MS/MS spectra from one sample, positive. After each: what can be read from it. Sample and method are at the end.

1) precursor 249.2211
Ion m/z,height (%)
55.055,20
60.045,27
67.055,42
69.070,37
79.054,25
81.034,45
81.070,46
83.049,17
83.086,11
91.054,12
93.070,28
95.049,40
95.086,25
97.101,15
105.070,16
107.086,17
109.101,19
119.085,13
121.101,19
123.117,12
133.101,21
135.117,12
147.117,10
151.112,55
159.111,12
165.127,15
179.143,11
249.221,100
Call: Composition C17H29O+; not identified further. Estimated probability 1.00. Observed at 6.6 min.
Peaks:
249.221 precursor
179.143 C12H19O+ (C5H10 lost)
165.127 C11H17O+ (C6H12 lost)
151.112 C10H15O+ (C7H14 lost)
147.117 C11H15+
135.117 C10H15+
133.101 C10H13+
123.117 C9H15+
121.101 C9H13+
119.085 C9H11+
109.101 C8H13+
107.086 C8H11+
105.070 C8H9+
97.101 C7H13+
95.086 C7H11+
95.049 C6H7O+
93.070 C7H9+
91.054 C7H7+
83.086 C6H11+
83.049 C5H7O+
81.070 C6H9+
81.034 C5H5O+
79.054 C6H7+
69.070 C5H9+
67.055 C5H7+
55.055 C4H7+

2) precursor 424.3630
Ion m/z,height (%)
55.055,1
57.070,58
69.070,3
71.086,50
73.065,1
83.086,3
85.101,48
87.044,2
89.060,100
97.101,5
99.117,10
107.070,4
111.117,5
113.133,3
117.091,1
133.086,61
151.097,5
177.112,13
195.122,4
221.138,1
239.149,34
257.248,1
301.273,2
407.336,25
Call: Laureth-5, CCCCCCCCCCCCOCCOCCOCCOCCOCCO or a close isomer (C22H46O6, [M+NH4]+). Likely class: Organooxygen compounds. Estimated probability 0.94. Observed at 6.7 min.
Peaks:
407.336 C22H47O6+ (NH3 lost)
239.149 C10H23O6+
195.122 C8H19O5+
151.097 C6H15O4+
111.117 C8H15+
99.117 C7H15+
97.101 C7H13+
85.101 C6H13+
71.086 C5H11+
57.070 C4H9+
Chance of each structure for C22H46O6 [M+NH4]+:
Laureth-5, CCCCCCCCCCCCOCCOCCOCCOCCOCCO, p=0.35
CCCCCC(C)CCCCCOCCOCCOCCOCCOCCO, p=0.07
CCCCCCCCC(C)CCOCCOCCOCCOCCOCCO, p=0.06
CCCCCCC(C)CCCCOCCOCCOCCOCCOCCO, p=0.03
other, p=0.49

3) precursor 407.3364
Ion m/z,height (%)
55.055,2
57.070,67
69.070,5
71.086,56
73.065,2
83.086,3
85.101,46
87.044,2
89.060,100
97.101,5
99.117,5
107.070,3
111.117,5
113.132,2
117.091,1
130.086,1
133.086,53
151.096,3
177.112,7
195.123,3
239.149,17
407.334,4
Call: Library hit: Laureth-5; C22H46O6; [M+H]+; CCCCCCCCCCCCOCCOCCOCCOCCOCCO. The spectrum does not place double bonds or branches. May be an in-source fragment of scan 2. Observed at 6.7 min.
Peaks:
407.334 precursor
239.149 C10H23O6+
195.123 C8H19O5+
151.096 C6H15O4+
117.091 C6H13O2+
113.132 C8H17+
111.117 C8H15+
99.117 C7H15+
97.101 C7H13+
87.044 C4H7O2+
85.101 C6H13+
83.086 C6H11+
73.065 C4H9O+
71.086 C5H11+
69.070 C5H9+
57.070 C4H9+

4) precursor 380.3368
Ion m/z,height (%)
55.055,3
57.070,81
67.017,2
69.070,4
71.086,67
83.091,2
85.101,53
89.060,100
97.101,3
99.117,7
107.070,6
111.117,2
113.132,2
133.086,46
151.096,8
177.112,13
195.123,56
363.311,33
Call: 3,6,9,12-Tetraoxatetracosan-1-ol, CCCCCCCCCCCCOCCOCCOCCOCCO or a close isomer (C20H42O5, [M+NH4]+). Estimated probability 0.97. Observed at 6.7 min.
Peaks:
363.311 C20H43O5+ (NH3 lost)
195.123 C8H19O5+
151.096 C6H15O4+
107.070 C4H11O3+
99.117 C7H15+
85.101 C6H13+
71.086 C5H11+
57.070 C4H9+
Chance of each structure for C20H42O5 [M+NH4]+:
3,6,9,12-Tetraoxatetracosan-1-ol, CCCCCCCCCCCCOCCOCCOCCOCCO, p=0.40
2-[2-[2-[2-(5-methylundecoxy)ethoxy]ethoxy]ethoxy]ethanol, CCCCCCC(C)CCCCOCCOCCOCCOCCO, p=0.05
other, p=0.55

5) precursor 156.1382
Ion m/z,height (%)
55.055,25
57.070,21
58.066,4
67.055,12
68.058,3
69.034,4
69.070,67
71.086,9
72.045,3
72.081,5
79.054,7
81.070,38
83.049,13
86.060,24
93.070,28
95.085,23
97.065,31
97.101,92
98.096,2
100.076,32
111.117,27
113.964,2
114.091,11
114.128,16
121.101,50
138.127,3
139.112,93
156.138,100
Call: Composition C9H18NO+; not identified further. Estimated probability 0.99. Observed at 6.7 min.
Peaks:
156.138 precursor
139.112 C9H15O+ (NH3 lost)
121.101 C9H13+ (H2O + NH3 lost)
114.128 C7H16N+ (C2H2O lost)
114.091 C6H12NO+ (C3H6 lost)
111.117 C8H15+ (CH3NO lost)
100.076 C5H10NO+ (C4H8 lost)
97.101 C7H13+ (C2H5NO lost)
97.065 C6H9O+ (C3H9N lost)
95.085 C7H11+ (C2H7NO lost)
93.070 C7H9+ (C2H9NO lost)
86.060 C4H8NO+ (C5H10 lost)
83.049 C5H7O+ (C4H11N lost)
81.070 C6H9+ (C3H9NO lost)
79.054 C6H7+ (C3H11NO lost)
72.081 C4H10N+ (C5H8O lost)
71.086 C5H11+ (C4H7NO lost)
69.070 C5H9+ (C4H9NO lost)
67.055 C5H7+ (C4H11NO lost)
58.066 C3H8N+ (C6H10O lost)
57.070 C4H9+ (C5H9NO lost)
55.055 C4H7+

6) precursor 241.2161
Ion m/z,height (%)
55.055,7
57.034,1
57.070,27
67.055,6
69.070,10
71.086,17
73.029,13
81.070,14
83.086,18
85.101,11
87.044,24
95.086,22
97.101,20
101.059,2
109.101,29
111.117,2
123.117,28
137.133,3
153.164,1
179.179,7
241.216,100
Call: Composition C15H29O2+; not identified further. Estimated probability 1.00. Observed at 6.7 min.
Peaks:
241.216 precursor
179.179 C13H23+ (C2H6O2 lost)
153.164 C11H21+ (C4H8O2 lost)
137.133 C10H17+
123.117 C9H15+
111.117 C8H15+
109.101 C8H13+
101.059 C5H9O2+
97.101 C7H13+
95.086 C7H11+
87.044 C4H7O2+
85.101 C6H13+
83.086 C6H11+
81.070 C6H9+
73.029 C3H5O2+
71.086 C5H11+
69.070 C5H9+
67.055 C5H7+
57.070 C4H9+
57.034 C3H5O+
55.055 C4H7+

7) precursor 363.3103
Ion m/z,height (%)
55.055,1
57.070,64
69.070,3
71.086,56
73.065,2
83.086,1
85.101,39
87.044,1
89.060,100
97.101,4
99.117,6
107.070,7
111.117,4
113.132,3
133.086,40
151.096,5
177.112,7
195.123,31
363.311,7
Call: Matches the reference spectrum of 3,6,9,12-Tetraoxatetracosan-1-ol. Formula C20H42O5, ion [M+H]+, structure CCCCCCCCCCCCOCCOCCOCCOCCO. Chain isomers are possible. Observed at 6.8 min.
Peaks:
363.311 precursor
195.123 C8H19O5+
151.096 C6H15O4+
113.132 C8H17+
111.117 C8H15+
107.070 C4H11O3+
99.117 C7H15+
97.101 C7H13+
87.044 C4H7O2+
85.101 C6H13+
83.086 C6H11+
73.065 C4H9O+
71.086 C5H11+
69.070 C5H9+
57.070 C4H9+
55.055 C4H7+

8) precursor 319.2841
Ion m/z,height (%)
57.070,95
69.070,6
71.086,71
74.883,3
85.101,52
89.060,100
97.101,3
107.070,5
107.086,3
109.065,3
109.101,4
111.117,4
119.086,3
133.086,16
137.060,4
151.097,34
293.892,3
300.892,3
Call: [M+H]+, C18H38O4, CCCCCCCCCCCCOCCOCCOCCO, Triethylene Glycol Monododecyl Ether [level 2] The spectrum does not place double bonds or branches. Observed at 6.8 min.
Peaks:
151.097 C6H15O4+
107.070 C4H11O3+
97.101 C7H13+
85.101 C6H13+
71.086 C5H11+
57.070 C4H9+

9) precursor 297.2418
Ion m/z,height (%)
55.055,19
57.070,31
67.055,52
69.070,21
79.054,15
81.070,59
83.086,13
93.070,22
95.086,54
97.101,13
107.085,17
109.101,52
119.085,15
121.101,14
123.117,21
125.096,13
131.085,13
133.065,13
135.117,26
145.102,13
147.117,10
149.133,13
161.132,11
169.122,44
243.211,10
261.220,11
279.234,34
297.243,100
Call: Composition C18H33O3+; not identified further. Estimated probability 1.00. Observed at 6.8 min.
Peaks:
297.243 precursor
243.211 C18H27+ (3 H2O lost)
169.122 C10H17O2+
161.132 C12H17+
149.133 C11H17+
147.117 C11H15+
145.102 C11H13+
135.117 C10H15+
133.065 C9H9O+
131.085 C10H11+
125.096 C8H13O+
123.117 C9H15+
121.101 C9H13+
119.085 C9H11+
109.101 C8H13+
107.085 C8H11+
97.101 C7H13+
95.086 C7H11+
93.070 C7H9+
83.086 C6H11+
81.070 C6H9+
79.054 C6H7+
69.070 C5H9+
67.055 C5H7+
57.070 C4H9+
55.055 C4H7+

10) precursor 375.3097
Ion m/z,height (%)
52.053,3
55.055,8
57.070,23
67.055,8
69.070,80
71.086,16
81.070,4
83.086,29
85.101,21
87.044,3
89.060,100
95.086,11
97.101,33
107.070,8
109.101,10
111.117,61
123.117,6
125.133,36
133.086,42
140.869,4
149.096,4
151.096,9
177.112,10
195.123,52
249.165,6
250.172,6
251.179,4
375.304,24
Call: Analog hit: 3,6,9,12-Tetraoxatetracosan-1-ol | CCCCCCCCCCCCOCCOCCOCCOCCO | [M+H]+ | delta +12.0000 | +C. (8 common, 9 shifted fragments) Formula C21H42O5, [M+H]+. The scaffold is a hypothesis. Observed at 6.9 min.
Peaks:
195.123 C8H19O5+
151.096 C6H15O4+
125.133 C9H17+
123.117 C9H15+
111.117 C8H15+
109.101 C8H13+
107.070 C4H11O3+
97.101 C7H13+
95.086 C7H11+
87.044 C4H7O2+
85.101 C6H13+
83.086 C6H11+
81.070 C6H9+
71.086 C5H11+
69.070 C5H9+
67.055 C5H7+
57.070 C4H9+
55.055 C4H7+

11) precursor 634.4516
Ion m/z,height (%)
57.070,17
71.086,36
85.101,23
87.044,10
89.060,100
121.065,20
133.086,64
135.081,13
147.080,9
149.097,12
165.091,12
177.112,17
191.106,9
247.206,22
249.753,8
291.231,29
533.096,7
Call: [M+NH4]+, C33H60O10, CCCCCCCCCc1ccc(OCCOCCOCCOCCOCCOCCOCCOCCOCCO)cc1, Nonoxynol-9 [level 2]. Observed at 6.9 min.
Peaks:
291.231 C19H31O2+ from *CCOCCOc1ccc(CCCCCCCCC)cc1
247.206 C17H27O+ from *CCOc1ccc(CCCCCCCCC)cc1
191.106 C12H15O2+
177.112 C8H17O4+ from *CCOCCOCCOCCO
165.091 C10H13O2+
149.097 C10H13O+
147.080 C10H11O+
135.081 C9H11O+
133.086 C6H13O3+ from *CCOCCOCCO
121.065 C8H9O+
89.060 C4H9O2+ from *CCOCCO
87.044 C4H7O2+
85.101 C6H13+ from *CCCCCC
71.086 C5H11+ from *CCCCC
57.070 C4H9+ from *CCCC

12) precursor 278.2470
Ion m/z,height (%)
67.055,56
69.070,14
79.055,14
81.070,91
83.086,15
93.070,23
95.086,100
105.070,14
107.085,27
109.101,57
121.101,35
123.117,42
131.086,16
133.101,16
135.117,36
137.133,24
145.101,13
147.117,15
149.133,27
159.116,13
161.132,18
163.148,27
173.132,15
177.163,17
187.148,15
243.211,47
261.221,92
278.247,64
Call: Composition C18H32NO+; not identified further. Estimated probability 0.96. Observed at 6.9 min.
Peaks:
278.247 precursor
261.221 C18H29O+ (NH3 lost)
243.211 C18H27+ (H2O + NH3 lost)
177.163 C13H21+
163.148 C12H19+
161.132 C12H17+
149.133 C11H17+
147.117 C11H15+
145.101 C11H13+
137.133 C10H17+
135.117 C10H15+
133.101 C10H13+
131.086 C10H11+
123.117 C9H15+
121.101 C9H13+
109.101 C8H13+
107.085 C8H11+
105.070 C8H9+
95.086 C7H11+
93.070 C7H9+
83.086 C6H11+
81.070 C6H9+
79.055 C6H7+
69.070 C5H9+
67.055 C5H7+

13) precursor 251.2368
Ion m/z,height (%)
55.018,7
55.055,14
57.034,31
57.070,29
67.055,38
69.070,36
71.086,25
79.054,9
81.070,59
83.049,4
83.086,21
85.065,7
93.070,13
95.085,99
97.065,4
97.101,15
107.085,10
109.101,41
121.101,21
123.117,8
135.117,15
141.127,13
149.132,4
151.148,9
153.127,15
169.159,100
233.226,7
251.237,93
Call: Composition C17H31O+; not identified further. Estimated probability 1.00. Observed at 6.9 min.
Peaks:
251.237 precursor
233.226 C17H29+ (H2O lost)
169.159 C11H21O+ (C6H10 lost)
153.127 C10H17O+ (C7H14 lost)
151.148 C11H19+
149.132 C11H17+
141.127 C9H17O+
135.117 C10H15+
123.117 C9H15+
121.101 C9H13+
109.101 C8H13+
107.085 C8H11+
97.101 C7H13+
97.065 C6H9O+
95.085 C7H11+
93.070 C7H9+
85.065 C5H9O+
83.086 C6H11+
83.049 C5H7O+
81.070 C6H9+
79.054 C6H7+
71.086 C5H11+
69.070 C5H9+
67.055 C5H7+
57.070 C4H9+
57.034 C3H5O+
55.055 C4H7+
55.018 C3H3O+

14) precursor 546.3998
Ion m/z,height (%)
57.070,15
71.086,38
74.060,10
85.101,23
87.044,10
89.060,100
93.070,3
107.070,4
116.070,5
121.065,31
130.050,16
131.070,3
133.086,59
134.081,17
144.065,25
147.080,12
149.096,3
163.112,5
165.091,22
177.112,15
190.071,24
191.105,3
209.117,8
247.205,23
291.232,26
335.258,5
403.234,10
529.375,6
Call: Composition C29H56NO8+; not identified further. Estimated probability 1.00. Observed at 6.9 min.
Peaks:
403.234 C20H35O8+
291.232 C19H31O2+
247.205 C17H27O+
209.117 C12H17O3+
190.071 C7H12NO5+
165.091 C10H13O2+
163.112 C11H15O+
147.080 C10H11O+
121.065 C8H9O+
87.044 C4H7O2+
85.101 C6H13+
71.086 C5H11+
57.070 C4H9+

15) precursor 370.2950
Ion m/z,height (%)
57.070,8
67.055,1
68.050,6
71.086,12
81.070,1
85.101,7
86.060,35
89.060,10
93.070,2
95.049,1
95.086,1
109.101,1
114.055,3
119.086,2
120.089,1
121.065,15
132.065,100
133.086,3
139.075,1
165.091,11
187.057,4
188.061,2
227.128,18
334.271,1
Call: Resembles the [M+H]+ spectrum of Thr-C16:0 (CCCCCCCCCCCCCCCC(=O)NC(C(=O)O)C(C)O, m/z 358.2952); the precursor differs by +C. 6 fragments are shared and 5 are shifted. So [M+H]+ of C21H39NO4. The scaffold is a hypothesis. Observed at 7.0 min.
Peaks:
132.065 C5H10NO3+
121.065 C8H9O+
114.055 C5H8NO2+
109.101 C8H13+
95.086 C7H11+
93.070 C7H9+
86.060 C4H8NO+
85.101 C6H13+
81.070 C6H9+
71.086 C5H11+
68.050 C4H6N+
67.055 C5H7+
57.070 C4H9+

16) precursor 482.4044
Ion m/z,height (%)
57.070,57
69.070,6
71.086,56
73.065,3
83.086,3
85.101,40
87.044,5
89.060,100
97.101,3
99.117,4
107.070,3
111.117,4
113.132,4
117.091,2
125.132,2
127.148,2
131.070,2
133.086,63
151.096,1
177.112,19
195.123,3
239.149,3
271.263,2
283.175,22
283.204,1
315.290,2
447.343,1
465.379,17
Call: Likely formula C25H52O7 ([M+NH4]+, ion C25H56NO7+). Estimated probability 0.99. Observed at 7.0 min.
Peaks:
465.379 C25H53O7+ (NH3 lost)
283.175 C12H27O7+
99.117 C7H15+
87.044 C4H7O2+
85.101 C6H13+
71.086 C5H11+
69.070 C5H9+
57.070 C4H9+
Chance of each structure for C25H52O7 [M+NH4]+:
CCCCCCCCCCCCCOCCOCCOCCOCCOCCOCCO, p=0.30
CC(C)CCCCCCCCCCOCCOCCOCCOCCOCCOCCO, p=0.11
other, p=0.59

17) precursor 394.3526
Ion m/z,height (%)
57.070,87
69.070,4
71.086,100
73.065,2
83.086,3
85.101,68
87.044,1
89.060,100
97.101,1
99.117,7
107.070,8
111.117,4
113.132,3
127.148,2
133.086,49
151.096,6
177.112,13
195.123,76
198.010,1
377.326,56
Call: Likely formula C21H44O5 ([M+NH4]+, ion C21H48NO5+). Likely class: Organooxygen compounds. Estimated probability 0.99. Observed at 7.0 min.
Peaks:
377.326 C21H45O5+ (NH3 lost)
195.123 C8H19O5+
151.096 C6H15O4+
107.070 C4H11O3+
99.117 C7H15+
85.101 C6H13+
71.086 C5H11+
57.070 C4H9+
Chance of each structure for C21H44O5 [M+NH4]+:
2-[2-[2-(2-tridecoxyethoxy)ethoxy]ethoxy]ethanol, CCCCCCCCCCCCCOCCOCCOCCOCCO, p=0.30
2-[2-[2-[2-(11-methyldodecoxy)ethoxy]ethoxy]ethoxy]ethanol, CC(C)CCCCCCCCCCOCCOCCOCCOCCO, p=0.05
other, p=0.65

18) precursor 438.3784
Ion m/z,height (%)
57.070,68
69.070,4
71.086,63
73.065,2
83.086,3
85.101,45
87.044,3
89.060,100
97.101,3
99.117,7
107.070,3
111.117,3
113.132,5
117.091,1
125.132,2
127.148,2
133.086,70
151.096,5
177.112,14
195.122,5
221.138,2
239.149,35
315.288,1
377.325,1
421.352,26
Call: Likely formula C23H48O6 ([M+NH4]+, ion C23H52NO6+). Estimated probability 0.99. Observed at 7.0 min.
Peaks:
421.352 C23H49O6+ (NH3 lost)
239.149 C10H23O6+
195.122 C8H19O5+
151.096 C6H15O4+
113.132 C8H17+
99.117 C7H15+
85.101 C6H13+
71.086 C5H11+
69.070 C5H9+
57.070 C4H9+
Chance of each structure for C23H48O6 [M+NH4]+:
2-[2-[2-[2-(2-tridecoxyethoxy)ethoxy]ethoxy]ethoxy]ethanol, CCCCCCCCCCCCCOCCOCCOCCOCCOCCO, p=0.30
other, p=0.70

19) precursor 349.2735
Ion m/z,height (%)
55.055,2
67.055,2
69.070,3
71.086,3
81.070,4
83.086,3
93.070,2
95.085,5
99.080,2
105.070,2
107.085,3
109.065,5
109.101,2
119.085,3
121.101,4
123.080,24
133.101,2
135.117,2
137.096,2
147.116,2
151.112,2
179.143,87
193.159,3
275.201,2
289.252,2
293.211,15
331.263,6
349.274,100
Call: Likely formula C22H36O3 ([M+H]+, ion C22H37O3+). Estimated probability 0.80. Observed at 7.0 min.
Peaks:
349.274 precursor
331.263 C22H35O2+ (H2O lost)
293.211 C18H29O3+ (C4H8 lost)
179.143 C12H19O+
123.080 C8H11O+
121.101 C9H13+
109.065 C7H9O+
107.085 C8H11+
95.085 C7H11+
81.070 C6H9+
Chance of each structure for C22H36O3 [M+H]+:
12,15-Epoxy-13,14-dimethyleicosa-10,12,14-trienoic acid, CCCCCc1oc(C=CCCCCCCCCC(=O)O)c(C)c1C, p=0.38
other, p=0.62

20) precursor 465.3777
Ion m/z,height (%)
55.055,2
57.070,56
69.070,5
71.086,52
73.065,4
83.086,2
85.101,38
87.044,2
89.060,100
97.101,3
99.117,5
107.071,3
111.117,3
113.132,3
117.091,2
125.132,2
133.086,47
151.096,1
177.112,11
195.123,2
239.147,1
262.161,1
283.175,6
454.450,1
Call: Likely formula C25H52O7 ([M+H]+, ion C25H53O7+). Estimated probability 0.97. Observed at 7.1 min.
Peaks:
283.175 C12H27O7+
99.117 C7H15+
85.101 C6H13+
71.086 C5H11+
69.070 C5H9+
57.070 C4H9+
Chance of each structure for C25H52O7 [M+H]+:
CCCCCCCCCCCCCOCCOCCOCCOCCOCCOCCO, p=0.30
CC(C)CCCCCCCCCCOCCOCCOCCOCCOCCOCCO, p=0.12
other, p=0.58

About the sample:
Source given for the study: environmental samples
Instrument: Q Exactive
Method: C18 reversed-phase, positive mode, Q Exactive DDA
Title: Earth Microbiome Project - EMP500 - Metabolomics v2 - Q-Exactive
